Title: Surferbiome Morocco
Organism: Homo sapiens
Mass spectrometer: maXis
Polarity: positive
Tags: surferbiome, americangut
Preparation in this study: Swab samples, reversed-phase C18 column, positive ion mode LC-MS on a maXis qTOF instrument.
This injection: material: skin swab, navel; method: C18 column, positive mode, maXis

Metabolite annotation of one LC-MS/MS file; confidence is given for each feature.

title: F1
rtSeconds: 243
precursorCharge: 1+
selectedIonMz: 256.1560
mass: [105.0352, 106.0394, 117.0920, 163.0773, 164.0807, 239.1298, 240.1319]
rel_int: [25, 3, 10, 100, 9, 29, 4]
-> Ion C13H22NO4+, likely [M+NH4]+ of C13H18O4; structure open. Likely class: Benzene and substituted derivatives.
Structure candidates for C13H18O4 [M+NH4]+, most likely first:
1-(2-hydroxypropoxy)propan-2-yl benzoate, CC(O)COCC(C)OC(=O)c1ccccc1, p=28%
1-(1-hydroxypropan-2-yloxy)propan-2-yl benzoate, CC(CO)OCC(C)OC(=O)c1ccccc1, p=9%
2-(2-hydroxypropoxy)propyl benzoate, CC(O)COC(C)COC(=O)c1ccccc1, p=7%
2-(1-hydroxypropan-2-yloxy)propyl benzoate, CC(CO)OC(C)COC(=O)c1ccccc1, p=3%
something else, p=53%
Peak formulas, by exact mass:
m/z 105.0352 C7H5O+ (loss of C6H17NO3)
m/z 117.0920 C6H13O2+ (loss of C7H9NO2)
m/z 163.0773 C10H11O2+ (loss of C3H11NO2)
m/z 239.1298 C13H19O4+ (loss of NH3)

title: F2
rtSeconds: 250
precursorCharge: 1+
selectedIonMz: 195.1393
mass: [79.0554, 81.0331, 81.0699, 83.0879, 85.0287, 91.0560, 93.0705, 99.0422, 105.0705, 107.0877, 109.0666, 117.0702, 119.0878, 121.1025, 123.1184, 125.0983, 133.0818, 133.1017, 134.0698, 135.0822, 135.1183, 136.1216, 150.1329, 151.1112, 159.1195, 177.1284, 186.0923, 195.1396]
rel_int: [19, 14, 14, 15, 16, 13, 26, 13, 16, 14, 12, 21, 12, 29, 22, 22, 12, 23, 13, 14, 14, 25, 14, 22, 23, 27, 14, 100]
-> Ion formula C12H19O2+; adduct and structure open.
Peak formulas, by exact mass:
m/z 79.0554 C6H7+ (loss of C6H12O2)
m/z 81.0331 C5H5O+ (loss of C7H14O)
m/z 81.0699 C6H9+ (loss of C6H10O2)
m/z 83.0879 C6H11+ (loss of C6H8O2)
m/z 85.0287 C4H5O2+ (loss of C8H14)
m/z 91.0560 C7H7+ (loss of C5H12O2)
m/z 93.0705 C7H9+ (loss of C5H10O2)
m/z 105.0705 C8H9+ (loss of C4H10O2)
m/z 107.0877 C8H11+ (loss of C4H8O2)
m/z 109.0666 C7H9O+ (loss of C5H10O)
m/z 117.0702 C9H9+ (loss of C3H10O2)
m/z 119.0878 C9H11+ (loss of C3H8O2)
m/z 121.1025 C9H13+ (loss of C3H6O2)
m/z 123.1184 C9H15+ (loss of C3H4O2)
m/z 125.0983 C8H13O+ (loss of C4H6O)
m/z 133.1017 C10H13+ (loss of C2H6O2)
m/z 135.0822 C9H11O+ (loss of C3H8O)
m/z 135.1183 C10H15+ (loss of C2H4O2)
m/z 159.1195 C12H15+ (loss of 2 H2O)
m/z 177.1284 C12H17O+ (loss of H2O)
m/z 195.1396 C12H19O2+ (precursor)

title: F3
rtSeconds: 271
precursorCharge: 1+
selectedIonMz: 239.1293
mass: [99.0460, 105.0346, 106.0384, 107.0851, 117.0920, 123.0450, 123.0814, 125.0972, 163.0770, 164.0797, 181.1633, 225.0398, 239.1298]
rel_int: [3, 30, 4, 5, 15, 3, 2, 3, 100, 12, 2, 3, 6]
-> Ion C13H19O4+, likely [M+H]+ of C13H18O4; structure open. Likely class: Benzene and substituted derivatives.
Structure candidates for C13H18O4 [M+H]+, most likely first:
1-(2-hydroxypropoxy)propan-2-yl benzoate, CC(O)COCC(C)OC(=O)c1ccccc1, p=30%
3-(3-hydroxypropoxy)propyl benzoate, O=C(OCCCOCCCO)c1ccccc1, p=12%
2-(2-hydroxypropoxy)propyl benzoate, CC(O)COC(C)COC(=O)c1ccccc1, p=6%
1-(1-hydroxypropan-2-yloxy)propan-2-yl benzoate, CC(CO)OCC(C)OC(=O)c1ccccc1, p=6%
2-(1-hydroxypropan-2-yloxy)propyl benzoate, CC(CO)OC(C)COC(=O)c1ccccc1, p=3%
something else, p=43%
Peak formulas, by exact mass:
m/z 105.0346 C7H5O+ (loss of C6H14O3)
m/z 107.0851 C8H11+ (loss of C5H8O4)
m/z 117.0920 C6H13O2+ (loss of C7H6O2)
m/z 163.0770 C10H11O2+ (loss of C3H8O2)
m/z 239.1298 C13H19O4+ (precursor)

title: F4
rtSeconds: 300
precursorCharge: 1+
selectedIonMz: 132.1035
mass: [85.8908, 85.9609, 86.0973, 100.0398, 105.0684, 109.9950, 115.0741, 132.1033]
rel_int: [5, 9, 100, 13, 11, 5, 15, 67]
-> Ion C6H14NO2+, likely [M+H]+ of C6H13NO2; structure open.
Structure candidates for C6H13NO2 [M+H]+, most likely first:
Leucine, CC(C)CC(N)C(=O)O, p=14%
Isoleucine, CCC(C)C(N)C(=O)O, p=6%
(2-amino-3-methylbutan-2-yl) formate, CC(C)C(C)(N)OC=O, p=5%
something else, p=75%
Peak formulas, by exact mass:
m/z 86.0973 C5H12N+ (loss of CH2O2)
m/z 132.1033 C6H14NO2+ (precursor)

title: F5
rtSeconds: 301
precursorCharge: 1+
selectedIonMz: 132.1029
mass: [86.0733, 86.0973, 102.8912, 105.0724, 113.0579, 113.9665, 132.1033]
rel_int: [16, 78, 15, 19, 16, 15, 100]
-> Ion C6H14NO2+, likely [M+H]+ of C6H13NO2; structure open. Likely class: Carboxylic acids and derivatives.
Structure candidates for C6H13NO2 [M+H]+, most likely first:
Isoleucine, CCC(C)C(N)C(=O)O, p=15%
Leucine, CC(C)CC(N)C(=O)O, p=6%
3-aminopentan-3-yl formate, CCC(N)(CC)OC=O, p=4%
something else, p=75%
Peak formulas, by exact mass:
m/z 86.0973 C5H12N+ (loss of CH2O2)
m/z 132.1033 C6H14NO2+ (precursor)

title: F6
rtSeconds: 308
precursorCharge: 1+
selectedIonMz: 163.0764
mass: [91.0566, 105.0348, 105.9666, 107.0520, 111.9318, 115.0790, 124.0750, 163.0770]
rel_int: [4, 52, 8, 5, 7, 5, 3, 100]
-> Ion formula C10H11O2+; adduct and structure open. May be an in-source fragment.
Peak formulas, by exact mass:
m/z 91.0566 C7H7+ (loss of C3H4O2)
m/z 105.0348 C7H5O+ (loss of C3H6O)
m/z 163.0770 C10H11O2+ (precursor)

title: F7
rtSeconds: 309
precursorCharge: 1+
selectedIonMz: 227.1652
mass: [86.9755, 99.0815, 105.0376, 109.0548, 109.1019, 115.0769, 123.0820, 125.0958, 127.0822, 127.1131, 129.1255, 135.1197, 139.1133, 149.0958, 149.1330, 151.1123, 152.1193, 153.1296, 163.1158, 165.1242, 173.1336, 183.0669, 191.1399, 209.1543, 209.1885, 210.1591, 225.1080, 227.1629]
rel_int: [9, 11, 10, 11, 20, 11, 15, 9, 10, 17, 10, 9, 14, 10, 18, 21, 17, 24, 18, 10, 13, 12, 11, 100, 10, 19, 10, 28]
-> Ion formula C13H23O3+; adduct and structure open.
Peak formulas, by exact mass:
m/z 99.0815 C6H11O+ (loss of C7H12O2)
m/z 109.1019 C8H13+ (loss of C5H10O3)
m/z 115.0769 C6H11O2+ (loss of C7H12O)
m/z 123.0820 C8H11O+ (loss of C5H12O2)
m/z 125.0958 C8H13O+ (loss of C5H10O2)
m/z 127.1131 C8H15O+ (loss of C5H8O2)
m/z 135.1197 C10H15+ (loss of C3H8O3)
m/z 139.1133 C9H15O+ (loss of C4H8O2)
m/z 149.0958 C10H13O+ (loss of C3H10O2)
m/z 149.1330 C11H17+ (loss of C2H6O3)
m/z 151.1123 C10H15O+ (loss of C3H8O2)
m/z 153.1296 C10H17O+ (loss of C3H6O2)
m/z 173.1336 C13H17+ (loss of 3 H2O)
m/z 209.1543 C13H21O2+ (loss of H2O)

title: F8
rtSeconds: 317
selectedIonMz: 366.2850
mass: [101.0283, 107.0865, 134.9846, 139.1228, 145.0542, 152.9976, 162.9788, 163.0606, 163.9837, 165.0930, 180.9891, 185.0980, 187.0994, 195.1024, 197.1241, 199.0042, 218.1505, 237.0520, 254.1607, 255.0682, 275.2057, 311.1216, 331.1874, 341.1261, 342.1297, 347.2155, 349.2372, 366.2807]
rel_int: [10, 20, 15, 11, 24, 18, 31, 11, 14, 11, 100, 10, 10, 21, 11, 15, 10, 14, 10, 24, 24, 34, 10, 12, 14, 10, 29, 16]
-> Unknown.
